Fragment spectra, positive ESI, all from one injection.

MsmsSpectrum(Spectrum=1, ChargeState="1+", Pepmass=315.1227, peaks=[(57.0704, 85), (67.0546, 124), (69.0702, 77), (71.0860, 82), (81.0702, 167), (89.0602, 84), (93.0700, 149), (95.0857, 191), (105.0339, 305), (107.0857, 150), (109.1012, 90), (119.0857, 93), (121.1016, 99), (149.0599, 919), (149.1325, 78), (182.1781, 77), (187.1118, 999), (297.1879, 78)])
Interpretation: C18H19O5+; most likely C18H18O5 as [M+H]+. No structure assigned. Observed at 307 s.
Chance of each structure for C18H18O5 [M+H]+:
Diethylene glycol dibenzoate, O=C(OCCOCCOC(=O)c1ccccc1)c1ccccc1 0.45
COC(OC(OC)C(=O)c1ccccc1)C(=O)c1ccccc1 0.04
none of these 0.51
Annotated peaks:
57.0704 C4H9+
67.0546 C5H7+
69.0702 C5H9+
71.0860 C5H11+
81.0702 C6H9+
93.0700 C7H9+
95.0857 C7H11+
105.0339 C7H5O+
107.0857 C8H11+
109.1012 C8H13+
119.0857 C9H11+
121.1016 C9H13+
149.0599 C9H9O2+
187.1118 C13H15O+

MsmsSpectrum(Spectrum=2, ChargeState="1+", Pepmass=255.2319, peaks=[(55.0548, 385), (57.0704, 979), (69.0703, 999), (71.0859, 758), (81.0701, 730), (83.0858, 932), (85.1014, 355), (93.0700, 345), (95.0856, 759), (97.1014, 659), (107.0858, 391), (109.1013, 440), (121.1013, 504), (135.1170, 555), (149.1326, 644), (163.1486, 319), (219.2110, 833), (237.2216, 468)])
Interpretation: Ion formula C16H31O2+; adduct and structure open. Class: Fatty Acyls. Observed at 308 s.
Annotated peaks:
55.0548 C4H7+
57.0704 C4H9+
69.0703 C5H9+
71.0859 C5H11+
81.0701 C6H9+
83.0858 C6H11+
85.1014 C6H13+
93.0700 C7H9+
95.0856 C7H11+
97.1014 C7H13+
107.0858 C8H11+
109.1013 C8H13+
121.1013 C9H13+
135.1170 C10H15+
219.2110 C16H27+
237.2216 C16H29O+

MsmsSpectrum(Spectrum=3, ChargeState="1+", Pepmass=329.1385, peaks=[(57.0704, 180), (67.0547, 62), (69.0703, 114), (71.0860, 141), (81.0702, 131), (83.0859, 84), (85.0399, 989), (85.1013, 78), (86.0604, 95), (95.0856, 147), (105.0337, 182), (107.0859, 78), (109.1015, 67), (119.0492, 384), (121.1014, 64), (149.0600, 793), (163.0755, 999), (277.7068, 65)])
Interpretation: C19H21O5+; most likely C19H20O5 as [M+H]+. No structure assigned. Observed at 308 s.
Chance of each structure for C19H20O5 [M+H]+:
2-(2-benzoyloxyethoxy)ethyl 4-methylbenzoate, Cc1ccc(C(=O)OCCOCCOC(=O)c2ccccc2)cc1 0.19
none of these 0.81
Annotated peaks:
57.0704 C4H9+
67.0547 C5H7+
69.0703 C5H9+
71.0860 C5H11+
81.0702 C6H9+
83.0859 C6H11+
85.1013 C6H13+
95.0856 C7H11+
105.0337 C7H5O+
107.0859 C8H11+
109.1015 C8H13+
119.0492 C8H7O+
121.1014 C9H13+
149.0600 C9H9O2+
163.0755 C10H11O2+

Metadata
Organism or sample type: Homo sapiens
Acquired on: Q Exactive
Study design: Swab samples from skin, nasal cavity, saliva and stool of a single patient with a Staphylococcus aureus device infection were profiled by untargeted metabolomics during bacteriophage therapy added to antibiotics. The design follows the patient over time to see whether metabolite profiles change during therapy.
Material: saliva swab
Time: day 9
Clinical group: Staphylococcus aureus device infection
Extract: methanol-water (4:1)
Method: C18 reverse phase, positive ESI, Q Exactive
Treatment: bacteriophage therapy with antibiotics
Project: Bacteriophage
